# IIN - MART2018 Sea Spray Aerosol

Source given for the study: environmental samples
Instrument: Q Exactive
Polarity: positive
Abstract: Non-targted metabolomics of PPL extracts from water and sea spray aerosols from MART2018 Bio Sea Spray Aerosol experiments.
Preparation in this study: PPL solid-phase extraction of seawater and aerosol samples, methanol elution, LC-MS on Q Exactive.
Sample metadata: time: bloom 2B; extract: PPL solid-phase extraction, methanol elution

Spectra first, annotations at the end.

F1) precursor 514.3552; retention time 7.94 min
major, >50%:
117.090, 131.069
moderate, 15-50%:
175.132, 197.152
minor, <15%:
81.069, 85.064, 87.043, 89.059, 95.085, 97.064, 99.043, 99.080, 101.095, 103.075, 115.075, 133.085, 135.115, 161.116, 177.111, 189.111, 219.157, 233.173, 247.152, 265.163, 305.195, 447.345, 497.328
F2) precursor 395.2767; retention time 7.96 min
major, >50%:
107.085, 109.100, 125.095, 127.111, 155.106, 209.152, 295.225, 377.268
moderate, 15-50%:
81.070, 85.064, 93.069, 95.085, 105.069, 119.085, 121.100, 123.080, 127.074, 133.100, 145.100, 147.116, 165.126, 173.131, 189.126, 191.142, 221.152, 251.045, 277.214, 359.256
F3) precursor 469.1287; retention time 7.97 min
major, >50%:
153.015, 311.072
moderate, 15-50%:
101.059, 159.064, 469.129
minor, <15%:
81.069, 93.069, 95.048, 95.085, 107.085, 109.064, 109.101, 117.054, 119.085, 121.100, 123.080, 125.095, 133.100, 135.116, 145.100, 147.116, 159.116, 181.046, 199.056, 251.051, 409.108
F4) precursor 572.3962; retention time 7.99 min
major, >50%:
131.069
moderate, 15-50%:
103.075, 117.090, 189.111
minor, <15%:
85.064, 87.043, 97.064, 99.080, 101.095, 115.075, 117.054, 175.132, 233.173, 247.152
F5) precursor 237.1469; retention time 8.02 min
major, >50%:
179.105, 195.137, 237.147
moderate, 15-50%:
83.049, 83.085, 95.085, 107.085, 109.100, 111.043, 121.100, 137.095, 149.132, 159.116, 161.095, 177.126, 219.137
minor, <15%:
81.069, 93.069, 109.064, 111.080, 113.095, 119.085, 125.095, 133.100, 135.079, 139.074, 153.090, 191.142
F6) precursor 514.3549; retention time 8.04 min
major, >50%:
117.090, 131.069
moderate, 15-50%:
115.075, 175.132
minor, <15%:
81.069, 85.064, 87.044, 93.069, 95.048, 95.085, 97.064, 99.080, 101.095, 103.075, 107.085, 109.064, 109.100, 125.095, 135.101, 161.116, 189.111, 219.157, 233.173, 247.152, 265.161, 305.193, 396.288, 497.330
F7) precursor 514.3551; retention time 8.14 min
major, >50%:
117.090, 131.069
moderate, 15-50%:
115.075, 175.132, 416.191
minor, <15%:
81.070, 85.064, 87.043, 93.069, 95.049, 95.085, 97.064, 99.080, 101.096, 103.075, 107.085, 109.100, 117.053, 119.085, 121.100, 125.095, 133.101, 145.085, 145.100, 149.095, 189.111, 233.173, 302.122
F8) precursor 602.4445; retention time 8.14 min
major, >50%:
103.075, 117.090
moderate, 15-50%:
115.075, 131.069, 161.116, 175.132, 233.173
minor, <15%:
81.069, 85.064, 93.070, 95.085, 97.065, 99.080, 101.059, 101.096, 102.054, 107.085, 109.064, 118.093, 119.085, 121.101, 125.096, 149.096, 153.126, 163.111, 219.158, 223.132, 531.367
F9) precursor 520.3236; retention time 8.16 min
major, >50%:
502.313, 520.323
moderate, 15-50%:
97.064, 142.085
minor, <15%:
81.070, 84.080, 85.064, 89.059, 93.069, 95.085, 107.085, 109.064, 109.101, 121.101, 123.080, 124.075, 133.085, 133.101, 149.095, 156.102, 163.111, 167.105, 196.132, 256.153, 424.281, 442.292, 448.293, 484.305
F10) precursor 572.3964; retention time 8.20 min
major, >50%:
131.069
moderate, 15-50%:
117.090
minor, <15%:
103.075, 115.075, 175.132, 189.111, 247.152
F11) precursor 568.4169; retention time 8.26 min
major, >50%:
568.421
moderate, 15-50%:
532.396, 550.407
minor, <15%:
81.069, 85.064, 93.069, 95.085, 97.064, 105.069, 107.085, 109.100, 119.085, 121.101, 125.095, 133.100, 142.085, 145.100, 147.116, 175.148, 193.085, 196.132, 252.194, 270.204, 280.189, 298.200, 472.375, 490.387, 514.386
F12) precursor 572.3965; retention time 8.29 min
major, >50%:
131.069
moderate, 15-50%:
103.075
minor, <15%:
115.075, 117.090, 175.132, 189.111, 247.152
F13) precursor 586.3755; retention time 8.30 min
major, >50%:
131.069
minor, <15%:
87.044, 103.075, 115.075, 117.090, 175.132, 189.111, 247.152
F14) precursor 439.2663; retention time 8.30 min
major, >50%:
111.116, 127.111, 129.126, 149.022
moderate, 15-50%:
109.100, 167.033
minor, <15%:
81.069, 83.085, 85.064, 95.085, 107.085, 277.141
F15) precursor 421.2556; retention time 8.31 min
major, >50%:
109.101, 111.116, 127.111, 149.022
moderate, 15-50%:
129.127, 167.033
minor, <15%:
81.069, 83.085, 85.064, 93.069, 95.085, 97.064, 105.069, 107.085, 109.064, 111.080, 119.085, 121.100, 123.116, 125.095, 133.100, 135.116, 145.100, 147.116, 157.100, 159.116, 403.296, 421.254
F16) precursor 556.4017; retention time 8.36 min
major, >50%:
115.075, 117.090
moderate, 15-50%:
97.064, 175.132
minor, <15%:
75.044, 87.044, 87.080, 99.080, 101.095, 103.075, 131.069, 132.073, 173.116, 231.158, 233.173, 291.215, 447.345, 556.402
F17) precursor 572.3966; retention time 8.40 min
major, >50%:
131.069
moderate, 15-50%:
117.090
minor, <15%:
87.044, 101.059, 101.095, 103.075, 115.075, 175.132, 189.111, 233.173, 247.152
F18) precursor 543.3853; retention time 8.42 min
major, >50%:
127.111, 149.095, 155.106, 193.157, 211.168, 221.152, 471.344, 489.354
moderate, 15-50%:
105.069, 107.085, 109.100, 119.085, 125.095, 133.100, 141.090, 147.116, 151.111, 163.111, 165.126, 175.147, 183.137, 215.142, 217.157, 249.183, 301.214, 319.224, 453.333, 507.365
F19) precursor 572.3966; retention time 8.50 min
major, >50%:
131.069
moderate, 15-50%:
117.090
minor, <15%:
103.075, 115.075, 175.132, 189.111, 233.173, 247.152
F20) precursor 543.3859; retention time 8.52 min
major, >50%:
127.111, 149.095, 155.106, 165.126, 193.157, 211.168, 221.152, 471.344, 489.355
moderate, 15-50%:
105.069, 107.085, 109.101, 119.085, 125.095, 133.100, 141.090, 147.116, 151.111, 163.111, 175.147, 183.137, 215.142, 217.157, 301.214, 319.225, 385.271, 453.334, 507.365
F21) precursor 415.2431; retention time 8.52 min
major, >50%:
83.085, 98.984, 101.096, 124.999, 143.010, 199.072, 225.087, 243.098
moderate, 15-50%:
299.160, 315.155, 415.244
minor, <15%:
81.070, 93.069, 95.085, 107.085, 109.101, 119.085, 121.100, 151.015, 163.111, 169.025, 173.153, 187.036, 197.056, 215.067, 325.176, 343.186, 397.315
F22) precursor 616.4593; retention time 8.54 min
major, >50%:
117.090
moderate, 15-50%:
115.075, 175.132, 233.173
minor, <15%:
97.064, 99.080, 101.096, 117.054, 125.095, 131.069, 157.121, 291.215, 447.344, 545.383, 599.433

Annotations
F1 (514.3552): Ion C24H52NO10+, likely [M+NH4]+ of C24H48O10; structure open. Estimated probability 0.97.
Candidates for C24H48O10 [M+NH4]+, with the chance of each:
CC(O)COC(C)COC(C)COC(C)COC(C)COC(C)COC(C)COC(C)C(=O)O (in silico): 12%
CC(O)COC(C)COC(C)COC(C)C(=O)OC(C)COC(C)COC(C)COC(C)CO: 7%
CC(O)COC(C)COC(C)COC(C)COC(C)COC(C)COC(C)COCCC(=O)O: 5%
none of these: 76%
Peak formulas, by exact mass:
m/z 89.059 C4H9O2+
m/z 97.064 C6H9O+
m/z 99.080 C6H11O+
m/z 101.095 C6H13O+
m/z 103.075 C5H11O2+
m/z 115.075 C6H11O2+
m/z 117.090 C6H13O2+
m/z 131.069 C6H11O3+
m/z 133.085 C6H13O3+
m/z 175.132 C9H19O3+
m/z 189.111 C9H17O4+
m/z 197.152 C12H21O2+
m/z 233.173 C12H25O4+
m/z 247.152 C12H23O5+
F2 (395.2767): Composition C23H39O5+; not identified further. Estimated probability 0.98.
Peak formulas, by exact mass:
m/z 81.070 C6H9+
m/z 85.064 C5H9O+
m/z 93.069 C7H9+
m/z 95.085 C7H11+
m/z 105.069 C8H9+
m/z 107.085 C8H11+
m/z 109.100 C8H13+
m/z 119.085 C9H11+
m/z 121.100 C9H13+
m/z 123.080 C8H11O+
m/z 125.095 C8H13O+
m/z 127.074 C7H11O2+
m/z 127.111 C8H15O+
m/z 133.100 C10H13+
m/z 145.100 C11H13+
m/z 147.116 C11H15+
m/z 155.106 C9H15O2+
m/z 165.126 C11H17O+
m/z 173.131 C13H17+
m/z 189.126 C13H17O+
m/z 191.142 C13H19O+
m/z 209.152 C13H21O2+
m/z 221.152 C14H21O2+
m/z 277.214 C18H29O2+
m/z 295.225 C18H31O3+
m/z 359.256 C23H35O3+ (2 H2O lost)
F3 (469.1287): Ion C19H26NaO12+, likely [M+Na]+ of C19H26O12; structure open. Class: Carboxylic acids and derivatives. Estimated probability 0.98.
Peak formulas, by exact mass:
m/z 95.085 C7H11+
m/z 101.059 C5H9O2+
m/z 153.015 C5H6NaO4+
m/z 159.064 C7H11O4+
m/z 181.046 C7H10NaO4+
m/z 199.056 C7H12NaO5+
m/z 251.051 C10H12NaO6+
m/z 311.072 C12H16NaO8+
m/z 409.108 C17H22NaO10+ (C2H4O2 lost)
m/z 469.129 precursor
F4 (572.3962): Ion C27H58NO11+, likely [M+NH4]+ of C27H54O11; structure open. Class: Organooxygen compounds.
Candidates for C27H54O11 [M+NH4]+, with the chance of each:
CC(O)COC(C)COC(C)COC(C)COC(C)COC(C)COC(C)COC(C)COC(C)C(=O)O (in silico): 21%
CC(O)COC(C)COC(C)COC(C)C(=O)OC(C)COC(C)COC(C)COC(C)COC(C)CO: 6%
CC(O)COC(C)COC(C)COC(C)COC(C)COC(C)COC(C)COC(C)COCCC(=O)O: 4%
none of these: 69%
Peak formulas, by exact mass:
m/z 103.075 C5H11O2+
m/z 115.075 C6H11O2+
m/z 117.090 C6H13O2+
m/z 131.069 C6H11O3+
m/z 175.132 C9H19O3+
m/z 189.111 C9H17O4+
m/z 247.152 C12H23O5+
F5 (237.1469): Composition C14H21O3+; not identified further.
Peak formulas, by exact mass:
m/z 81.069 C6H9+
m/z 83.049 C5H7O+
m/z 83.085 C6H11+
m/z 93.069 C7H9+
m/z 95.085 C7H11+
m/z 107.085 C8H11+
m/z 109.064 C7H9O+
m/z 109.100 C8H13+
m/z 111.043 C6H7O2+
m/z 111.080 C7H11O+
m/z 113.095 C7H13O+
m/z 119.085 C9H11+
m/z 121.100 C9H13+
m/z 125.095 C8H13O+
m/z 133.100 C10H13+
m/z 135.079 C9H11O+
m/z 137.095 C9H13O+
m/z 139.074 C8H11O2+ (C6H10O lost)
m/z 149.132 C11H17+ (C3H4O3 lost)
m/z 153.090 C9H13O2+ (C5H8O lost)
m/z 159.116 C12H15+ (C2H6O3 lost)
m/z 161.095 C11H13O+ (C3H8O2 lost)
m/z 177.126 C12H17O+ (C2H4O2 lost)
m/z 179.105 C11H15O2+ (C3H6O lost)
m/z 191.142 C13H19O+ (CH2O2 lost)
m/z 195.137 C12H19O2+ (C2H2O lost)
m/z 219.137 C14H19O2+ (H2O lost)
m/z 237.147 precursor
F6 (514.3549): Ion C24H52NO10+, likely [M+NH4]+ of C24H48O10; structure open.
Candidates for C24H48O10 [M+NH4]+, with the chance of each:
CC(O)COC(C)COC(C)COC(C)COC(C)COC(C)COC(C)COC(C)C(=O)O (in silico): 12%
CC(O)COC(C)COC(C)COC(C)C(=O)OC(C)COC(C)COC(C)COC(C)CO: 7%
CC(O)COC(C)COC(C)COC(C)COC(C)COC(C)COC(C)COCCC(=O)O: 5%
none of these: 76%
Peak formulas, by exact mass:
m/z 87.044 C4H7O2+
m/z 97.064 C6H9O+
m/z 99.080 C6H11O+
m/z 101.095 C6H13O+
m/z 103.075 C5H11O2+
m/z 107.085 C8H11+
m/z 115.075 C6H11O2+
m/z 117.090 C6H13O2+
m/z 131.069 C6H11O3+
m/z 161.116 C8H17O3+
m/z 175.132 C9H19O3+
m/z 189.111 C9H17O4+
m/z 219.157 C11H23O4+
m/z 233.173 C12H25O4+
m/z 247.152 C12H23O5+
m/z 497.330 C24H49O10+ (NH3 lost)
F7 (514.3551): Ion C24H52NO10+, likely [M+NH4]+ of C24H48O10; structure open. Estimated probability 0.95.
Candidates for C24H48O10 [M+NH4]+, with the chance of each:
CC(O)COC(C)COC(C)COC(C)COC(C)COC(C)COC(C)COC(C)C(=O)O (in silico): 12%
CC(O)COC(C)COC(C)COC(C)C(=O)OC(C)COC(C)COC(C)COC(C)CO: 7%
CC(O)COC(C)COC(C)COC(C)COC(C)COC(C)COC(C)COCCC(=O)O: 5%
none of these: 76%
Peak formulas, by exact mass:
m/z 81.070 C6H9+
m/z 85.064 C5H9O+
m/z 87.043 C4H7O2+
m/z 93.069 C7H9+
m/z 95.049 C6H7O+
m/z 95.085 C7H11+
m/z 97.064 C6H9O+
m/z 99.080 C6H11O+
m/z 101.096 C6H13O+
m/z 103.075 C5H11O2+
m/z 107.085 C8H11+
m/z 109.100 C8H13+
m/z 115.075 C6H11O2+
m/z 117.053 C5H9O3+
m/z 117.090 C6H13O2+
m/z 119.085 C9H11+
m/z 121.100 C9H13+
m/z 125.095 C8H13O+
m/z 131.069 C6H11O3+
m/z 133.101 C10H13+
m/z 145.085 C7H13O3+
m/z 145.100 C11H13+
m/z 149.095 C10H13O+
m/z 175.132 C9H19O3+
m/z 189.111 C9H17O4+
m/z 233.173 C12H25O4+
F8 (602.4445): Ion C29H64NO11+, likely [M+NH4]+ of C29H60O11; structure open. Estimated probability 0.94.
Peak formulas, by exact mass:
m/z 81.069 C6H9+
m/z 85.064 C5H9O+
m/z 93.070 C7H9+
m/z 95.085 C7H11+
m/z 97.065 C6H9O+
m/z 99.080 C6H11O+
m/z 101.059 C5H9O2+
m/z 101.096 C6H13O+
m/z 103.075 C5H11O2+
m/z 107.085 C8H11+
m/z 109.064 C7H9O+
m/z 115.075 C6H11O2+
m/z 117.090 C6H13O2+
m/z 119.085 C9H11+
m/z 121.101 C9H13+
m/z 125.096 C8H13O+
m/z 131.069 C6H11O3+
m/z 149.096 C10H13O+
m/z 153.126 C10H17O+
m/z 161.116 C8H17O3+
m/z 163.111 C11H15O+
m/z 175.132 C9H19O3+
m/z 219.158 C11H23O4+
m/z 223.132 C13H19O3+
m/z 233.173 C12H25O4+
F9 (520.3236): Composition C29H46NO7+; not identified further. Estimated probability 0.97.
Peak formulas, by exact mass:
m/z 81.070 C6H9+
m/z 84.080 C5H10N+
m/z 85.064 C5H9O+
m/z 93.069 C7H9+
m/z 95.085 C7H11+
m/z 97.064 C6H9O+
m/z 107.085 C8H11+
m/z 109.064 C7H9O+
m/z 109.101 C8H13+
m/z 121.101 C9H13+
m/z 123.080 C8H11O+
m/z 124.075 C7H10NO+
m/z 133.101 C10H13+
m/z 142.085 C7H12NO2+
m/z 149.095 C10H13O+
m/z 156.102 C8H14NO2+
m/z 163.111 C11H15O+
m/z 167.105 C10H15O2+
m/z 196.132 C11H18NO2+
m/z 256.153 C13H22NO4+
m/z 424.281 C27H38NO3+ (C2H8O4 lost)
m/z 442.292 C27H40NO4+ (C2H6O3 lost)
m/z 502.313 C29H44NO6+ (H2O lost)
m/z 520.323 precursor
F10 (572.3964): Ion C27H58NO11+, likely [M+NH4]+ of C27H54O11; structure open. Class: Organooxygen compounds.
Candidates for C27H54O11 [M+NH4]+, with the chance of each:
CC(O)COC(C)COC(C)COC(C)COC(C)COC(C)COC(C)COC(C)COC(C)C(=O)O (in silico): 21%
CC(O)COC(C)COC(C)COC(C)C(=O)OC(C)COC(C)COC(C)COC(C)COC(C)CO: 6%
CC(O)COC(C)COC(C)COC(C)COC(C)COC(C)COC(C)COC(C)COCCC(=O)O: 4%
none of these: 69%
Peak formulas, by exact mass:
m/z 103.075 C5H11O2+
m/z 117.090 C6H13O2+
m/z 131.069 C6H11O3+
m/z 175.132 C9H19O3+
m/z 189.111 C9H17O4+
F11 (568.4169): Unknown.
F12 (572.3965): Ion C27H58NO11+, likely [M+NH4]+ of C27H54O11; structure open. Class: Organooxygen compounds. Estimated probability 0.99.
Candidates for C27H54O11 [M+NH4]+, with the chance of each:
CC(O)COC(C)COC(C)COC(C)COC(C)COC(C)COC(C)COC(C)COC(C)C(=O)O (in silico): 21%
CC(O)COC(C)COC(C)COC(C)C(=O)OC(C)COC(C)COC(C)COC(C)COC(C)CO: 6%
CC(O)COC(C)COC(C)COC(C)COC(C)COC(C)COC(C)COC(C)COCCC(=O)O: 4%
none of these: 69%
Peak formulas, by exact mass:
m/z 103.075 C5H11O2+
m/z 117.090 C6H13O2+
m/z 131.069 C6H11O3+
m/z 175.132 C9H19O3+
m/z 189.111 C9H17O4+
F13 (586.3755): Ion C27H56NO12+, likely [M+NH4]+ of C27H52O12; structure open. Estimated probability 0.92.
Peak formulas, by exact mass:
m/z 87.044 C4H7O2+
m/z 103.075 C5H11O2+
m/z 115.075 C6H11O2+
m/z 117.090 C6H13O2+
m/z 131.069 C6H11O3+
m/z 175.132 C9H19O3+
m/z 189.111 C9H17O4+
F14 (439.2663): Ion C24H39O7+, likely [M+H]+ of C24H38O7; structure open.
Peak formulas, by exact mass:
m/z 85.064 C5H9O+
m/z 109.100 C8H13+
m/z 111.116 C8H15+
m/z 127.111 C8H15O+
m/z 129.126 C8H17O+
m/z 149.022 C8H5O3+
m/z 167.033 C8H7O4+
m/z 277.141 C16H21O4+
F15 (421.2556): Composition C24H37O6+; not identified further. Estimated probability 0.94.
Peak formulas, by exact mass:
m/z 81.069 C6H9+
m/z 83.085 C6H11+
m/z 85.064 C5H9O+
m/z 95.085 C7H11+
m/z 107.085 C8H11+
m/z 109.101 C8H13+
m/z 111.116 C8H15+
m/z 127.111 C8H15O+
m/z 129.127 C8H17O+
m/z 149.022 C8H5O3+
m/z 167.033 C8H7O4+
m/z 421.254 precursor
F16 (556.4017): Ion C27H58NO10+, likely [M+NH4]+ of C27H54O10; structure open. Estimated probability 0.97.
Peak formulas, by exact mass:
m/z 97.064 C6H9O+
m/z 99.080 C6H11O+
m/z 101.095 C6H13O+
m/z 115.075 C6H11O2+
m/z 117.090 C6H13O2+
m/z 131.069 C6H11O3+
m/z 173.116 C9H17O3+
m/z 175.132 C9H19O3+
m/z 233.173 C12H25O4+
m/z 556.402 precursor
F17 (572.3966): Ion C27H58NO11+, likely [M+NH4]+ of C27H54O11; structure open.
Candidates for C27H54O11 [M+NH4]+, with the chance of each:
CC(O)COC(C)COC(C)COC(C)COC(C)COC(C)COC(C)COC(C)COC(C)C(=O)O (in silico): 21%
CC(O)COC(C)COC(C)COC(C)C(=O)OC(C)COC(C)COC(C)COC(C)COC(C)CO: 6%
CC(O)COC(C)COC(C)COC(C)COC(C)COC(C)COC(C)COC(C)COCCC(=O)O: 4%
none of these: 69%
Peak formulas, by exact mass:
m/z 103.075 C5H11O2+
m/z 115.075 C6H11O2+
m/z 117.090 C6H13O2+
m/z 131.069 C6H11O3+
m/z 175.132 C9H19O3+
m/z 189.111 C9H17O4+
F18 (543.3853): Ion C30H55O8+, likely [M+H]+ of C30H54O8; structure open. Class: Prenol lipids. Estimated probability 0.93.
Peak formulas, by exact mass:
m/z 105.069 C8H9+
m/z 107.085 C8H11+
m/z 109.100 C8H13+
m/z 119.085 C9H11+
m/z 125.095 C8H13O+
m/z 127.111 C8H15O+
m/z 133.100 C10H13+
m/z 141.090 C8H13O2+
m/z 147.116 C11H15+
m/z 149.095 C10H13O+
m/z 151.111 C10H15O+
m/z 155.106 C9H15O2+
m/z 163.111 C11H15O+
m/z 165.126 C11H17O+
m/z 175.147 C13H19+
m/z 183.137 C11H19O2+
m/z 193.157 C13H21O+
m/z 211.168 C13H23O2+
m/z 215.142 C15H19O+
m/z 217.157 C15H21O+
m/z 221.152 C14H21O2+
m/z 249.183 C16H25O2+
m/z 453.333 C30H45O3+ (H10O5 lost)
m/z 471.344 C30H47O4+ (H8O4 lost)
m/z 489.354 C30H49O5+ (3 H2O lost)
m/z 507.365 C30H51O6+ (2 H2O lost)
F19 (572.3966): Ion C27H58NO11+, likely [M+NH4]+ of C27H54O11; structure open. Class: Organooxygen compounds.
Candidates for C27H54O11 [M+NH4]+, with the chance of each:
CC(O)COC(C)COC(C)COC(C)COC(C)COC(C)COC(C)COC(C)COC(C)C(=O)O (in silico): 21%
CC(O)COC(C)COC(C)COC(C)C(=O)OC(C)COC(C)COC(C)COC(C)COC(C)CO: 6%
CC(O)COC(C)COC(C)COC(C)COC(C)COC(C)COC(C)COC(C)COCCC(=O)O: 4%
none of these: 69%
Peak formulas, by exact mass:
m/z 103.075 C5H11O2+
m/z 115.075 C6H11O2+
m/z 117.090 C6H13O2+
m/z 131.069 C6H11O3+
m/z 175.132 C9H19O3+
m/z 189.111 C9H17O4+
F20 (543.3859): Ion C30H55O8+, likely [M+H]+ of C30H54O8; structure open. Class: Prenol lipids.
Peak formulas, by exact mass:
m/z 105.069 C8H9+
m/z 107.085 C8H11+
m/z 109.101 C8H13+
m/z 119.085 C9H11+
m/z 125.095 C8H13O+
m/z 127.111 C8H15O+
m/z 133.100 C10H13+
m/z 141.090 C8H13O2+
m/z 147.116 C11H15+
m/z 149.095 C10H13O+
m/z 151.111 C10H15O+
m/z 155.106 C9H15O2+
m/z 163.111 C11H15O+
m/z 165.126 C11H17O+
m/z 175.147 C13H19+
m/z 183.137 C11H19O2+
m/z 193.157 C13H21O+
m/z 211.168 C13H23O2+
m/z 215.142 C15H19O+
m/z 217.157 C15H21O+
m/z 221.152 C14H21O2+
m/z 453.334 C30H45O3+ (H10O5 lost)
m/z 471.344 C30H47O4+ (H8O4 lost)
m/z 489.355 C30H49O5+ (3 H2O lost)
m/z 507.365 C30H51O6+ (2 H2O lost)
F21 (415.2431): C18H39O8P, [M+H]+: C(COP(=O)(OCCOCCCC)OCCOCCCC)OCCC(C)O or an isomer (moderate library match).
Peak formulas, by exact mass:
m/z 81.070 C6H9+
m/z 83.085 C6H11+
m/z 98.984 H4O4P+
m/z 101.096 C6H13O+
m/z 124.999 C2H6O4P+
m/z 143.010 C2H8O5P+
m/z 169.025 C4H10O5P+
m/z 187.036 C4H12O6P+
m/z 197.056 C6H14O5P+
m/z 199.072 C6H16O5P+
m/z 215.067 C6H16O6P+
m/z 225.087 C8H18O5P+
m/z 243.098 C8H20O6P+
m/z 299.160 C12H28O6P+
m/z 315.155 C12H28O7P+
m/z 343.186 C14H32O7P+ (C4H8O lost)
m/z 415.244 precursor
F22 (616.4593): PPG (10), CC(O)COC(C)COC(C)COC(C)COC(C)COC(C)COC(C)COC(C)COC(C)COC(C)CO or a close isomer (C30H62O11, [M+NH4]+). Class: Organooxygen compounds.
Candidates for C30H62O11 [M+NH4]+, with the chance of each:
PPG (10), CC(O)COC(C)COC(C)COC(C)COC(C)COC(C)COC(C)COC(C)COC(C)COC(C)CO: 48%
CC(O)COC(C)COC(C)COC(C)COC(C)COCC(C)OCC(C)OCC(C)OCC(C)OCC(C)O: 10%
none of these: 42%
Peak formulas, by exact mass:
m/z 99.080 C6H11O+
m/z 101.096 C6H13O+
m/z 115.075 C6H11O2+
m/z 117.054 C5H9O3+
m/z 117.090 C6H13O2+
m/z 175.132 C9H19O3+
m/z 233.173 C12H25O4+
m/z 291.215 C15H31O5+
